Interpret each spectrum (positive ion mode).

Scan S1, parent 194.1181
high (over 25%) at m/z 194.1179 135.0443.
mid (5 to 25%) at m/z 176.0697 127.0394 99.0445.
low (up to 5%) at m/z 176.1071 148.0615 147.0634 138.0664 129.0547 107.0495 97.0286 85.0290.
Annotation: Composition C11H16NO2+; not identified further. RT = 0.8 min.
Peak assignments: 194.1179 C11H16NO2+ precursor | 176.1071 C11H14NO+ | 135.0443 C8H7O2+ | 107.0495 C7H7O+ | 99.0445 C5H7O2+ | 85.0290 C4H5O2+

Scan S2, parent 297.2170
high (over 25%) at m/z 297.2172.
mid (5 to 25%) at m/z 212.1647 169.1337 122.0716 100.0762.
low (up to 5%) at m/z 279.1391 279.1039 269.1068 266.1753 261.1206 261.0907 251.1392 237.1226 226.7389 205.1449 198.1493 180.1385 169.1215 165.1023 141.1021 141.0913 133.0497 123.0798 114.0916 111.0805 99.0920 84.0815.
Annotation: No annotation. RT = 0.8 min

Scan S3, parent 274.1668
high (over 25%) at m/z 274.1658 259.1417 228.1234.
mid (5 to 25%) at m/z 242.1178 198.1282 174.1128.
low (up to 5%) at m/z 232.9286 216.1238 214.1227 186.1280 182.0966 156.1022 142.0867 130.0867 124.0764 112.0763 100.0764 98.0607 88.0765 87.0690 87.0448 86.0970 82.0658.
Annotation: No confident match or formula. RT = 1.0 min

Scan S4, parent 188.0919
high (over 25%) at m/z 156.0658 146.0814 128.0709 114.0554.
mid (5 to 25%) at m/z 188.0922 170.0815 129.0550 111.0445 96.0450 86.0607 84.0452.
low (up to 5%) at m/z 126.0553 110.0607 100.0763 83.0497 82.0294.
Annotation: Composition C8H14NO4+; not identified further. Likely class: Organooxygen compounds. RT = 1.2 min.
Peak assignments: 188.0922 C8H14NO4+ precursor | 170.0815 C8H12NO3+ | 156.0658 C7H10NO3+ | 146.0814 C6H12NO3+ | 129.0550 C6H9O3+ | 128.0709 C6H10NO2+ | 114.0554 C5H8NO2+ | 111.0445 C6H7O2+ | 96.0450 C5H6NO+ | 86.0607 C4H8NO+ | 84.0452 C4H6NO+ | 83.0497 C5H7O+ | 82.0294 C4H4NO+

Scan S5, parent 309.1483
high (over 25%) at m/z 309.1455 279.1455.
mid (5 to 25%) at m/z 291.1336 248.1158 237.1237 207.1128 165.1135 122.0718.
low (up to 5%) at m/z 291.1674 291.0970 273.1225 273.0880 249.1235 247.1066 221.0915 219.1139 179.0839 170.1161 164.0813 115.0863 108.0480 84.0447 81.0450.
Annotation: No annotation. RT = 1.3 min

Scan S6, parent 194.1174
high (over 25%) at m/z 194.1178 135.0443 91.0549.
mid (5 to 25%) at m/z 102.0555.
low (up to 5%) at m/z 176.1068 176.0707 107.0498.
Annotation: Composition C11H16NO2+; not identified further. RT = 1.6 min.
Ranked candidates for C11H16NO2 [M]+: benzyl-(carboxymethyl)-dimethylazanium, C[N+](C)(CC(=O)O)Cc1ccccc1 (6%) | (4-carboxyphenyl)methyl-trimethylazanium, C[N+](C)(C)Cc1ccc(C(=O)O)cc1 (4%) | not listed (90%)
Peak assignments: 194.1178 C11H16NO2+ precursor | 135.0443 C8H7O2+ | 107.0498 C7H7O+ | 102.0555 C4H8NO2+ | 91.0549 C7H7+

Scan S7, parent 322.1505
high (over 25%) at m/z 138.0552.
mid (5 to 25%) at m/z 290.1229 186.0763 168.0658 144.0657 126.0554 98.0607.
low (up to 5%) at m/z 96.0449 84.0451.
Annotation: Likely formula C13H23NO8 ([M+H]+, ion C13H24NO8+). Likely class: Organooxygen compounds. RT = 1.6 min.
Ranked candidates for C13H23NO8 [M+H]+: COC(=O)C(C)OC1C(O)C(CO)OC(OC)C1NC(C)=O (30%) | CC(=O)NC1C(OCCCCC(=O)O)OC(CO)C(O)C1O (3%) | not listed (67%)
Peak assignments: 290.1229 C12H20NO7+ | 186.0763 C8H12NO4+ | 168.0658 C8H10NO3+ | 144.0657 C6H10NO3+ | 138.0552 C7H8NO2+ | 126.0554 C6H8NO2+ | 98.0607 C5H8NO+ | 84.0451 C4H6NO+

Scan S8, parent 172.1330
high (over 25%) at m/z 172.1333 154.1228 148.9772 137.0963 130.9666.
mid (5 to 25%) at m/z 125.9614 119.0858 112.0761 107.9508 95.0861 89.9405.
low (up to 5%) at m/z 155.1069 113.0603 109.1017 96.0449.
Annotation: Level 3: C9H17NO2 | [M+H]+ | gabapentin or isomer | NCC1(CC(=O)O)CCCCC1. Class: Organic acids and derivatives / Carboxylic acids and derivatives. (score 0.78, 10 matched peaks). RT = 1.8 min.
Peak assignments: 172.1333 C9H18NO2+ precursor | 155.1069 C9H15O2+ | 154.1228 C9H16NO+ | 137.0963 C9H13O+ | 119.0858 C9H11+ | 109.1017 C8H13+ | 95.0861 C7H11+

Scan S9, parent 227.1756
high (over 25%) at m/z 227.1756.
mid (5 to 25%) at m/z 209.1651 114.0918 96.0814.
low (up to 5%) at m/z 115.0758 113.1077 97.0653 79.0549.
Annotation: Composition C12H23N2O2+; not identified further. RT = 2.3 min.
Peak assignments: 227.1756 C12H23N2O2+ precursor | 209.1651 C12H21N2O+ | 115.0758 C6H11O2+ | 114.0918 C6H12NO+ | 113.1077 C6H13N2+ | 96.0814 C6H10N+ | 79.0549 C6H7+

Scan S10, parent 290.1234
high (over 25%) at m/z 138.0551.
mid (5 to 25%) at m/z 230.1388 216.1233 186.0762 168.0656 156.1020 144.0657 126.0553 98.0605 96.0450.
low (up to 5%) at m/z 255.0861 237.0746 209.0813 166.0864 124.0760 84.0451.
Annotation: Composition C12H20NO7+; not identified further. Likely class: Organooxygen compounds. RT = 2.4 min.
Peak assignments: 255.0861 C12H15O6+ | 216.1233 C10H18NO4+ | 186.0762 C8H12NO4+ | 168.0656 C8H10NO3+ | 166.0864 C9H12NO2+ | 156.1020 C8H14NO2+ | 144.0657 C6H10NO3+ | 138.0551 C7H8NO2+ | 126.0553 C6H8NO2+ | 98.0605 C5H8NO+ | 96.0450 C5H6NO+

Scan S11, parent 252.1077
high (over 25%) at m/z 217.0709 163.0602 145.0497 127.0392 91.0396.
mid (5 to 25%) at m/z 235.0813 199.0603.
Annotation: Likely formula C9H14O7 ([M+NH4]+, ion C9H18NO7+). RT = 2.5 min.
Peak assignments: 235.0813 C9H15O7+ | 217.0709 C9H13O6+ | 199.0603 C9H11O5+ | 163.0602 C6H11O5+ | 145.0497 C6H9O4+ | 127.0392 C6H7O3+ | 91.0396 C3H7O3+

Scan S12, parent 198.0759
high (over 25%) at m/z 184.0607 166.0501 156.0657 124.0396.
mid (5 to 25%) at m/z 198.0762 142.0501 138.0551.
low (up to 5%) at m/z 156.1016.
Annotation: Composition C9H12NO4+; not identified further. RT = 2.5 min.
Peak assignments: 198.0762 C9H12NO4+ precursor | 184.0607 C8H10NO4+ | 166.0501 C8H8NO3+ | 156.0657 C7H10NO3+ | 142.0501 C6H8NO3+ | 138.0551 C7H8NO2+ | 124.0396 C6H6NO2+

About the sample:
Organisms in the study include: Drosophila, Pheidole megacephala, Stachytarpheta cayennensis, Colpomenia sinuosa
Acquired on: Q Exactive
Material: seawater dissolved organic matter
Method: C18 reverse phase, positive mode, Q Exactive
Extract: methanol (100%)
Latitude and longitude as deposited: 21.64 N, 158.06 W
Data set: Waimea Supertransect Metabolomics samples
